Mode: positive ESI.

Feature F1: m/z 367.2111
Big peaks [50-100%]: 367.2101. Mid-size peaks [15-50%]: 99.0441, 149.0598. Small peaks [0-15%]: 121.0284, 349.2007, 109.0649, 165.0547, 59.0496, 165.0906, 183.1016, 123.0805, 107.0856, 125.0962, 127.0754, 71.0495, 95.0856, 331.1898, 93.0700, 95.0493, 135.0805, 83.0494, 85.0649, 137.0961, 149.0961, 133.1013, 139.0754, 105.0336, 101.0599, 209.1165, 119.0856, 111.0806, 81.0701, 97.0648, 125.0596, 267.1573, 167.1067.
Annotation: Composition C20H31O6+; not identified further. Observed at 156 s.
Annotated peaks: 59.0496 C3H7O+; 71.0495 C4H7O+; 81.0701 C6H9+; 83.0494 C5H7O+; 85.0649 C5H9O+; 93.0700 C7H9+; 95.0493 C6H7O+; 95.0856 C7H11+; 97.0648 C6H9O+; 99.0441 C5H7O2+; 101.0599 C5H9O2+; 105.0336 C7H5O+; 107.0856 C8H11+; 109.0649 C7H9O+; 111.0806 C7H11O+; 119.0856 C9H11+; 121.0284 C7H5O2+; 123.0805 C8H11O+; 125.0596 C7H9O2+; 125.0962 C8H13O+; 127.0754 C7H11O2+; 133.1013 C10H13+; 135.0805 C9H11O+; 137.0961 C9H13O+; 139.0754 C8H11O2+; 149.0598 C9H9O2+; 149.0961 C10H13O+; 165.0547 C9H9O3+; 165.0906 C10H13O2+; 167.1067 C10H15O2+; 183.1016 C10H15O3+; 209.1165 C12H17O3+; 331.1898 C20H27O4+ (2 H2O lost); 349.2007 C20H29O5+ (H2O lost); 367.2101 precursor

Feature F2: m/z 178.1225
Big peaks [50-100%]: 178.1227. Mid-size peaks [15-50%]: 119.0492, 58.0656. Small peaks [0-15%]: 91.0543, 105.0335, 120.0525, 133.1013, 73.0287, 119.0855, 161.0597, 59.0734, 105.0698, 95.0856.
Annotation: Composition C11H16NO+; not identified further. Observed at 171 s.
Possible structures for C11H16NO [M]+ (probability): (2-formylphenyl)methyl-trimethylazanium, C[N+](C)(C)Cc1ccccc1C=O (0.16); trimethyl(phenacyl)azanium, C[N+](C)(C)CC(=O)c1ccccc1 (0.09); (3-formylphenyl)methyl-trimethylazanium, C[N+](C)(C)Cc1cccc(C=O)c1 (0.06); none of these (0.69)
Annotated peaks: 58.0656 C3H8N+; 91.0543 C7H7+ (C4H9NO lost); 105.0335 C7H5O+ (C4H11N lost); 119.0492 C8H7O+ (C3H9N lost); 119.0855 C9H11+ (C2H5NO lost); 133.1013 C10H13+ (CH3NO lost); 178.1227 precursor

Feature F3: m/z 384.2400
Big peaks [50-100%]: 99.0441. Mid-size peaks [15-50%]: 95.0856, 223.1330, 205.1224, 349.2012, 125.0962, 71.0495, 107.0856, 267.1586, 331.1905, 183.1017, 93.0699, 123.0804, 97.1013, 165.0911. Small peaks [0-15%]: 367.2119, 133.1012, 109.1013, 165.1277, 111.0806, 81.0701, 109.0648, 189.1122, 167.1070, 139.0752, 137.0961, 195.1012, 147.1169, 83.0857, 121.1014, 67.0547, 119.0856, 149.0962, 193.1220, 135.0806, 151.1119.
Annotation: C20H34NO6+; most likely C20H30O6 as [M+NH4]+. No structure assigned. Observed at 187 s.
Annotated peaks: 67.0547 C5H7+; 71.0495 C4H7O+; 81.0701 C6H9+; 83.0857 C6H11+; 93.0699 C7H9+; 95.0856 C7H11+; 97.1013 C7H13+; 99.0441 C5H7O2+; 107.0856 C8H11+; 109.0648 C7H9O+; 109.1013 C8H13+; 111.0806 C7H11O+; 119.0856 C9H11+; 121.1014 C9H13+; 123.0804 C8H11O+; 125.0962 C8H13O+; 133.1012 C10H13+; 135.0806 C9H11O+; 137.0961 C9H13O+; 139.0752 C8H11O2+; 147.1169 C11H15+; 149.0962 C10H13O+; 151.1119 C10H15O+; 165.0911 C10H13O2+; 165.1277 C11H17O+; 167.1070 C10H15O2+; 183.1017 C10H15O3+; 189.1122 C9H17O4+; 193.1220 C12H17O2+; 195.1012 C11H15O3+; 205.1224 C13H17O2+; 223.1330 C13H19O3+; 267.1586 C15H23O4+; 331.1905 C20H27O4+ (2 H2O + NH3 lost); 349.2012 C20H29O5+ (H2O + NH3 lost); 367.2119 C20H31O6+ (NH3 lost)

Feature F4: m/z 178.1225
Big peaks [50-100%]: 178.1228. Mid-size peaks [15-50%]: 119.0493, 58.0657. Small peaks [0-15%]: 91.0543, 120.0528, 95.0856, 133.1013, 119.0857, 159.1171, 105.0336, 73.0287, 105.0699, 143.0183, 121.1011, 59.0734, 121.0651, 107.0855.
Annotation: Composition C11H16NO+; not identified further. Observed at 160 s.
Possible structures for C11H16NO [M]+ (probability): (2-formylphenyl)methyl-trimethylazanium, C[N+](C)(C)Cc1ccccc1C=O (0.16); trimethyl(phenacyl)azanium, C[N+](C)(C)CC(=O)c1ccccc1 (0.09); (3-formylphenyl)methyl-trimethylazanium, C[N+](C)(C)Cc1cccc(C=O)c1 (0.06); none of these (0.69)
Annotated peaks: 58.0657 C3H8N+; 91.0543 C7H7+ (C4H9NO lost); 95.0856 C7H11+ (C4H5NO lost); 105.0336 C7H5O+ (C4H11N lost); 105.0699 C8H9+ (C3H7NO lost); 119.0493 C8H7O+ (C3H9N lost); 119.0857 C9H11+ (C2H5NO lost); 133.1013 C10H13+ (CH3NO lost); 178.1228 precursor

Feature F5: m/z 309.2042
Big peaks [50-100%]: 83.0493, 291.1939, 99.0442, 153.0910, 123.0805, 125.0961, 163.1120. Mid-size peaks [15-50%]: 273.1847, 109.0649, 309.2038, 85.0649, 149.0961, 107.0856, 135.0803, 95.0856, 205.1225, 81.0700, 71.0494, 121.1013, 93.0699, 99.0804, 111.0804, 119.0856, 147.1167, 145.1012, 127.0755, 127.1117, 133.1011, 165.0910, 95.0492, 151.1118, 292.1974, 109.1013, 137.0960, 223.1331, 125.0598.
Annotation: Composition C18H29O4+; not identified further. Observed at 170 s.
Annotated peaks: 71.0494 C4H7O+; 81.0700 C6H9+; 83.0493 C5H7O+; 85.0649 C5H9O+; 93.0699 C7H9+; 95.0492 C6H7O+; 95.0856 C7H11+; 99.0442 C5H7O2+; 99.0804 C6H11O+; 107.0856 C8H11+; 109.0649 C7H9O+; 109.1013 C8H13+; 111.0804 C7H11O+; 119.0856 C9H11+; 121.1013 C9H13+; 123.0805 C8H11O+; 125.0598 C7H9O2+; 125.0961 C8H13O+; 127.0755 C7H11O2+; 127.1117 C8H15O+; 133.1011 C10H13+; 135.0803 C9H11O+; 137.0960 C9H13O+; 145.1012 C11H13+; 147.1167 C11H15+; 149.0961 C10H13O+; 151.1118 C10H15O+; 153.0910 C9H13O2+; 163.1120 C11H15O+; 165.0910 C10H13O2+; 205.1225 C13H17O2+; 223.1331 C13H19O3+ (C5H10O lost); 273.1847 C18H25O2+ (2 H2O lost); 291.1939 C18H27O3+ (H2O lost); 309.2038 precursor

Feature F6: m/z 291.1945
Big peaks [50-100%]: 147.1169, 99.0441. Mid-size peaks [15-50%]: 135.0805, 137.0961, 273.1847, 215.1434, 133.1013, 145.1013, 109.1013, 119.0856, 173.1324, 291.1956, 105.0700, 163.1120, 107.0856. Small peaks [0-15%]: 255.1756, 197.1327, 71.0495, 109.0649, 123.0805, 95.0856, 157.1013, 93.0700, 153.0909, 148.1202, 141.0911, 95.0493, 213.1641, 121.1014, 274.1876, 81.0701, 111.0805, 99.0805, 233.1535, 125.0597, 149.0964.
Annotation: Composition C18H27O3+; not identified further. Observed at 158 s.
Annotated peaks: 71.0495 C4H7O+; 81.0701 C6H9+; 93.0700 C7H9+; 95.0493 C6H7O+; 95.0856 C7H11+; 99.0441 C5H7O2+; 99.0805 C6H11O+; 105.0700 C8H9+; 107.0856 C8H11+; 109.0649 C7H9O+; 109.1013 C8H13+; 111.0805 C7H11O+; 119.0856 C9H11+; 121.1014 C9H13+; 123.0805 C8H11O+; 125.0597 C7H9O2+; 133.1013 C10H13+; 135.0805 C9H11O+; 137.0961 C9H13O+; 141.0911 C8H13O2+; 145.1013 C11H13+; 147.1169 C11H15+; 149.0964 C10H13O+; 153.0909 C9H13O2+; 157.1013 C12H13+; 163.1120 C11H15O+; 173.1324 C13H17+; 197.1327 C15H17+ (C3H10O3 lost); 213.1641 C16H21+ (C2H6O3 lost); 215.1434 C15H19O+ (C3H8O2 lost); 233.1535 C15H21O2+ (C3H6O lost); 255.1756 C18H23O+ (2 H2O lost); 273.1847 C18H25O2+ (H2O lost); 291.1956 precursor

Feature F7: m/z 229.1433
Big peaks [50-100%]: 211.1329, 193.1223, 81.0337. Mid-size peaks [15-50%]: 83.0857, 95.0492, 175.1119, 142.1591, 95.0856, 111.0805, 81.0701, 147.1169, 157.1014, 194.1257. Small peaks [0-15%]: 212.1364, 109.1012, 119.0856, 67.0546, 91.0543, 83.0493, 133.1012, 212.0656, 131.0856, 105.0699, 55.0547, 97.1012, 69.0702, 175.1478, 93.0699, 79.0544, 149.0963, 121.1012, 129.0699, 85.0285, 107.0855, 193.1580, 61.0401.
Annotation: Composition C12H21O4+; not identified further. Observed at 189 s.
Annotated peaks: 55.0547 C4H7+; 67.0546 C5H7+; 69.0702 C5H9+; 79.0544 C6H7+; 81.0337 C5H5O+; 81.0701 C6H9+; 83.0493 C5H7O+; 83.0857 C6H11+; 85.0285 C4H5O2+; 91.0543 C7H7+; 93.0699 C7H9+; 95.0492 C6H7O+; 95.0856 C7H11+; 97.1012 C7H13+; 105.0699 C8H9+; 107.0855 C8H11+; 109.1012 C8H13+; 111.0805 C7H11O+; 119.0856 C9H11+; 121.1012 C9H13+; 129.0699 C10H9+; 131.0856 C10H11+ (C2H10O4 lost); 133.1012 C10H13+ (C2H8O4 lost); 147.1169 C11H15+ (CH6O4 lost); 149.0963 C10H13O+ (C2H8O3 lost); 157.1014 C12H13+ (H8O4 lost); 175.1119 C12H15O+ (3 H2O lost); 193.1223 C12H17O2+ (2 H2O lost); 211.1329 C12H19O3+ (H2O lost)

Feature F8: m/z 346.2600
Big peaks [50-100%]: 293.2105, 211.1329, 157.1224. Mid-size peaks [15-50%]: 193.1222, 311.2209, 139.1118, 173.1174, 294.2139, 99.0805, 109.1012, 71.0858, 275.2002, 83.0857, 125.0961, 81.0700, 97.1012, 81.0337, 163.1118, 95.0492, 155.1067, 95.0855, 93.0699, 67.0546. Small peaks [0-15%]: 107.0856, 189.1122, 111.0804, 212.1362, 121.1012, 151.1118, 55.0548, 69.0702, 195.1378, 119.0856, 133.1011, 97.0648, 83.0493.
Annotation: C18H36NO5+; most likely C18H32O5 as [M+NH4]+. No structure assigned. Observed at 188 s.
Annotated peaks: 55.0548 C4H7+; 67.0546 C5H7+; 69.0702 C5H9+; 71.0858 C5H11+; 81.0337 C5H5O+; 81.0700 C6H9+; 83.0493 C5H7O+; 83.0857 C6H11+; 93.0699 C7H9+; 95.0492 C6H7O+; 95.0855 C7H11+; 97.0648 C6H9O+; 97.1012 C7H13+; 99.0805 C6H11O+; 107.0856 C8H11+; 109.1012 C8H13+; 111.0804 C7H11O+; 119.0856 C9H11+; 121.1012 C9H13+; 125.0961 C8H13O+; 133.1011 C10H13+; 139.1118 C9H15O+; 151.1118 C10H15O+; 155.1067 C9H15O2+; 157.1224 C9H17O2+; 163.1118 C11H15O+; 173.1174 C9H17O3+; 189.1122 C9H17O4+; 275.2002 C18H27O2+ (H9NO3 lost); 293.2105 C18H29O3+ (2 H2O + NH3 lost); 311.2209 C18H31O4+ (H2O + NH3 lost)

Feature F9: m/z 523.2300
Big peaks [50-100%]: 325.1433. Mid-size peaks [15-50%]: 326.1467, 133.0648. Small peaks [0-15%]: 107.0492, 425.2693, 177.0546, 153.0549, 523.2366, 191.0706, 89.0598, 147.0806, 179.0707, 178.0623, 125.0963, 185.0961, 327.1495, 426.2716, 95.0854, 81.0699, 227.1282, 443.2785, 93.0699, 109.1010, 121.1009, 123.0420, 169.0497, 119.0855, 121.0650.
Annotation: No confident match or formula. Observed at 172 s.

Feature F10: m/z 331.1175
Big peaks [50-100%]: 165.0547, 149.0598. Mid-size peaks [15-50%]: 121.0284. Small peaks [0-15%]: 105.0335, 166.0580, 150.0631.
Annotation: C18H19O6+; most likely C18H18O6 as [M+H]+. No structure assigned. Likely class: Benzene and substituted derivatives. Observed at 199 s.
Possible structures for C18H18O6 [M+H]+ (probability): O=C(OCCOCCOC(=O)c1ccc(O)cc1)c1ccccc1 (in silico) (0.15); O=C(OCCOCCOC(=O)c1ccccc1O)c1ccccc1 (in silico) (0.03); none of these (0.82)
Annotated peaks: 105.0335 C7H5O+; 121.0284 C7H5O2+; 149.0598 C9H9O2+; 165.0547 C9H9O3+

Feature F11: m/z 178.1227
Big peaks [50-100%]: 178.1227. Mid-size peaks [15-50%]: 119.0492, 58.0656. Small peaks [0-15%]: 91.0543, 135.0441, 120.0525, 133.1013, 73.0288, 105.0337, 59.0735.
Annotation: Composition C11H16NO+; not identified further. Observed at 193 s.
Possible structures for C11H16NO [M]+ (probability): (3-formylphenyl)methyl-trimethylazanium, C[N+](C)(C)Cc1cccc(C=O)c1 (0.34); (2-formylphenyl)methyl-trimethylazanium, C[N+](C)(C)Cc1ccccc1C=O (0.27); trimethyl(phenacyl)azanium, C[N+](C)(C)CC(=O)c1ccccc1 (0.16); (4-formylphenyl)methyl-trimethylazanium, C[N+](C)(C)Cc1ccc(C=O)cc1 (0.04); none of these (0.19)
Annotated peaks: 58.0656 C3H8N+; 91.0543 C7H7+ (C4H9NO lost); 119.0492 C8H7O+ (C3H9N lost); 133.1013 C10H13+ (CH3NO lost); 178.1227 precursor

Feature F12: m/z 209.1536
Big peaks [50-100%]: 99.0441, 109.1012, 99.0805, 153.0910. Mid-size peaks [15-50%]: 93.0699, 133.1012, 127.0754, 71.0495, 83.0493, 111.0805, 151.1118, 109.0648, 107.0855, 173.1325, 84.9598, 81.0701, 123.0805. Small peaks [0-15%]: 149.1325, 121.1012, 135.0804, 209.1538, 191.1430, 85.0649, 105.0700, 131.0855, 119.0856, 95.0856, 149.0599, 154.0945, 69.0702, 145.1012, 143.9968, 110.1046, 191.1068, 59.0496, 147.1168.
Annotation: Composition C13H21O2+; not identified further. Observed at 154 s.
Annotated peaks: 59.0496 C3H7O+; 69.0702 C5H9+; 71.0495 C4H7O+; 81.0701 C6H9+; 83.0493 C5H7O+; 85.0649 C5H9O+; 93.0699 C7H9+; 95.0856 C7H11+; 99.0441 C5H7O2+; 99.0805 C6H11O+; 105.0700 C8H9+; 107.0855 C8H11+; 109.0648 C7H9O+; 109.1012 C8H13+; 111.0805 C7H11O+ (C6H10O lost); 119.0856 C9H11+ (C4H10O2 lost); 121.1012 C9H13+ (C4H8O2 lost); 123.0805 C8H11O+ (C5H10O lost); 127.0754 C7H11O2+ (C6H10 lost); 131.0855 C10H11+ (C3H10O2 lost); 133.1012 C10H13+ (C3H8O2 lost); 135.0804 C9H11O+ (C4H10O lost); 145.1012 C11H13+ (C2H8O2 lost); 147.1168 C11H15+ (C2H6O2 lost); 149.1325 C11H17+ (C2H4O2 lost); 151.1118 C10H15O+ (C3H6O lost); 153.0910 C9H13O2+ (C4H8 lost); 173.1325 C13H17+ (2 H2O lost); 191.1430 C13H19O+ (H2O lost); 209.1538 precursor

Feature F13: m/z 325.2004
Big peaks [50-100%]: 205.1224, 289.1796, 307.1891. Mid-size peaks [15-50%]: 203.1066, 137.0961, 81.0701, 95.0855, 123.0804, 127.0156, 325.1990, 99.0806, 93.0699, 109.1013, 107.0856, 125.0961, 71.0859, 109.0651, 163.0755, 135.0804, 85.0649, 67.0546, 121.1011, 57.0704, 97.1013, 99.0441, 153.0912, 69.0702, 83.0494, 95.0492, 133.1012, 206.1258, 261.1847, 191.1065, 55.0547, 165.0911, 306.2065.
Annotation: Composition C18H29O5+; not identified further. Observed at 201 s.
Annotated peaks: 55.0547 C4H7+; 57.0704 C4H9+; 67.0546 C5H7+; 69.0702 C5H9+; 71.0859 C5H11+; 81.0701 C6H9+; 83.0494 C5H7O+; 85.0649 C5H9O+; 93.0699 C7H9+; 95.0492 C6H7O+; 95.0855 C7H11+; 97.1013 C7H13+; 99.0441 C5H7O2+; 99.0806 C6H11O+; 107.0856 C8H11+; 109.0651 C7H9O+; 109.1013 C8H13+; 121.1011 C9H13+; 123.0804 C8H11O+; 125.0961 C8H13O+; 133.1012 C10H13+; 135.0804 C9H11O+; 137.0961 C9H13O+; 153.0912 C9H13O2+; 163.0755 C10H11O2+; 165.0911 C10H13O2+; 191.1065 C12H15O2+; 205.1224 C13H17O2+; 261.1847 C17H25O2+ (CH2O2 + H2O lost); 289.1796 C18H25O3+ (2 H2O lost); 307.1891 C18H27O4+ (H2O lost); 325.1990 precursor

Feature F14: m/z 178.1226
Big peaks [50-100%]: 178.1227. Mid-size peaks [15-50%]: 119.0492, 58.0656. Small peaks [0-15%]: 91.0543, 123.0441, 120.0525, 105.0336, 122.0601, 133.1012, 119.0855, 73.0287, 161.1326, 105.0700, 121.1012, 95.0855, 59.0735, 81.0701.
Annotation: Composition C11H16NO+; not identified further. Observed at 182 s.
Possible structures for C11H16NO [M]+ (probability): (3-formylphenyl)methyl-trimethylazanium, C[N+](C)(C)Cc1cccc(C=O)c1 (0.34); (2-formylphenyl)methyl-trimethylazanium, C[N+](C)(C)Cc1ccccc1C=O (0.27); trimethyl(phenacyl)azanium, C[N+](C)(C)CC(=O)c1ccccc1 (0.16); (4-formylphenyl)methyl-trimethylazanium, C[N+](C)(C)Cc1ccc(C=O)cc1 (0.04); none of these (0.19)
Annotated peaks: 58.0656 C3H8N+; 91.0543 C7H7+ (C4H9NO lost); 105.0336 C7H5O+ (C4H11N lost); 119.0492 C8H7O+ (C3H9N lost); 119.0855 C9H11+ (C2H5NO lost); 122.0601 C7H8NO+ (C4H8 lost); 133.1012 C10H13+ (CH3NO lost); 178.1227 precursor

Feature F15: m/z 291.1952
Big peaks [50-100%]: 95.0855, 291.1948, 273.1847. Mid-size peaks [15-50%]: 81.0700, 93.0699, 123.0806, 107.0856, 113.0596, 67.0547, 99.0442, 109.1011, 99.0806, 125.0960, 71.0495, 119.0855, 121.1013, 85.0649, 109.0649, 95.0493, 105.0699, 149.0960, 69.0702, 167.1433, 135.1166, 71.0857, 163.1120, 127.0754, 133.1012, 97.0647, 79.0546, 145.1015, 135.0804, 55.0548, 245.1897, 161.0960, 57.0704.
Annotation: Composition C18H27O3+; not identified further. Observed at 185 s.
Annotated peaks: 55.0548 C4H7+; 57.0704 C4H9+; 67.0547 C5H7+; 69.0702 C5H9+; 71.0495 C4H7O+; 71.0857 C5H11+; 79.0546 C6H7+; 81.0700 C6H9+; 85.0649 C5H9O+; 93.0699 C7H9+; 95.0493 C6H7O+; 95.0855 C7H11+; 97.0647 C6H9O+; 99.0442 C5H7O2+; 99.0806 C6H11O+; 105.0699 C8H9+; 107.0856 C8H11+; 109.0649 C7H9O+; 109.1011 C8H13+; 113.0596 C6H9O2+; 119.0855 C9H11+; 121.1013 C9H13+; 123.0806 C8H11O+; 125.0960 C8H13O+; 127.0754 C7H11O2+; 133.1012 C10H13+; 135.0804 C9H11O+; 135.1166 C10H15+; 145.1015 C11H13+; 149.0960 C10H13O+; 161.0960 C11H13O+; 163.1120 C11H15O+; 167.1433 C11H19O+; 245.1897 C17H25O+ (CH2O2 lost); 273.1847 C18H25O2+ (H2O lost); 291.1948 precursor

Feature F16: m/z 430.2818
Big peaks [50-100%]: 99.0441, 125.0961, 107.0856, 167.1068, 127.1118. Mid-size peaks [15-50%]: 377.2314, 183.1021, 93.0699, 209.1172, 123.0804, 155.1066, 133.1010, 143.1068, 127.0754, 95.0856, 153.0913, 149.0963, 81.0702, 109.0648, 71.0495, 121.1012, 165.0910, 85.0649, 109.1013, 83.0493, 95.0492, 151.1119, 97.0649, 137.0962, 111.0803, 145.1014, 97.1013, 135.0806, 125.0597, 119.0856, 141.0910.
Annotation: C22H40NO7+; most likely C22H36O7 as [M+NH4]+. No structure assigned. Observed at 170 s.
Annotated peaks: 71.0495 C4H7O+; 81.0702 C6H9+; 83.0493 C5H7O+; 85.0649 C5H9O+; 93.0699 C7H9+; 95.0492 C6H7O+; 95.0856 C7H11+; 97.0649 C6H9O+; 97.1013 C7H13+; 99.0441 C5H7O2+; 107.0856 C8H11+; 109.0648 C7H9O+; 109.1013 C8H13+; 111.0803 C7H11O+; 119.0856 C9H11+; 121.1012 C9H13+; 123.0804 C8H11O+; 125.0597 C7H9O2+; 125.0961 C8H13O+; 127.0754 C7H11O2+; 127.1118 C8H15O+; 133.1010 C10H13+; 135.0806 C9H11O+; 137.0962 C9H13O+; 141.0910 C8H13O2+; 143.1068 C8H15O2+; 145.1014 C11H13+; 149.0963 C10H13O+; 151.1119 C10H15O+; 153.0913 C9H13O2+; 155.1066 C9H15O2+; 165.0910 C10H13O2+; 167.1068 C10H15O2+; 183.1021 C10H15O3+; 209.1172 C12H17O3+; 377.2314 C22H33O5+ (2 H2O + NH3 lost)

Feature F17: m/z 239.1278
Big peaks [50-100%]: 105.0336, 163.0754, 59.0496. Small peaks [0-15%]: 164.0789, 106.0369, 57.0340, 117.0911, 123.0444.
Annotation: C13H19O4+; most likely C13H18O4 as [M+H]+. No structure assigned. Observed at 183 s.
Possible structures for C13H18O4 [M+H]+ (probability): 1-(1-hydroxypropan-2-yloxy)propan-2-yl benzoate, CC(CO)OCC(C)OC(=O)c1ccccc1 (0.05); 3-(3-hydroxypropoxy)propyl benzoate, O=C(OCCCOCCCO)c1ccccc1 (0.04); 1-(2-hydroxypropoxy)propan-2-yl benzoate, CC(O)COCC(C)OC(=O)c1ccccc1 (0.03); none of these (0.88)
Annotated peaks: 57.0340 C3H5O+; 59.0496 C3H7O+; 105.0336 C7H5O+; 117.0911 C6H13O2+; 163.0754 C10H11O2+ (C3H8O2 lost)

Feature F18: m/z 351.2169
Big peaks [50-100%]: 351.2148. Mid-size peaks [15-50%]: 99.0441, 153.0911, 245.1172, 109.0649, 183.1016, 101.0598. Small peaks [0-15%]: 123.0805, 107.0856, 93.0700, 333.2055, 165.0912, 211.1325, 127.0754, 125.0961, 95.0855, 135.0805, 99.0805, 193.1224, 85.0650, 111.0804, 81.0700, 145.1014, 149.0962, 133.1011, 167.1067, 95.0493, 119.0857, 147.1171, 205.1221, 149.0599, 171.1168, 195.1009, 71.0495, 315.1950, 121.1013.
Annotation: Composition C20H31O5+; not identified further. Observed at 156 s.
Annotated peaks: 71.0495 C4H7O+; 81.0700 C6H9+; 85.0650 C5H9O+; 93.0700 C7H9+; 95.0493 C6H7O+; 95.0855 C7H11+; 99.0441 C5H7O2+; 99.0805 C6H11O+; 101.0598 C5H9O2+; 107.0856 C8H11+; 109.0649 C7H9O+; 111.0804 C7H11O+; 119.0857 C9H11+; 121.1013 C9H13+; 123.0805 C8H11O+; 125.0961 C8H13O+; 127.0754 C7H11O2+; 133.1011 C10H13+; 135.0805 C9H11O+; 145.1014 C11H13+; 147.1171 C11H15+; 149.0599 C9H9O2+; 149.0962 C10H13O+; 153.0911 C9H13O2+; 165.0912 C10H13O2+; 167.1067 C10H15O2+; 171.1168 C13H15+; 183.1016 C10H15O3+; 193.1224 C12H17O2+; 195.1009 C11H15O3+; 205.1221 C13H17O2+; 211.1325 C12H19O3+; 315.1950 C20H27O3+ (2 H2O lost); 333.2055 C20H29O4+ (H2O lost); 351.2148 precursor

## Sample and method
Source: Homo sapiens
Acquired on: Q Exactive
Study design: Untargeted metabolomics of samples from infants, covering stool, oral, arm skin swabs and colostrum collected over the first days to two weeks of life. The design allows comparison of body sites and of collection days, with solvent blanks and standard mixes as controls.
Material: feces
Method: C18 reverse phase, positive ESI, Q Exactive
Time: day 1
Extract: ethanol-water (9:1)
Tags: SEED, untargeted metabolomics, fecal
MassIVE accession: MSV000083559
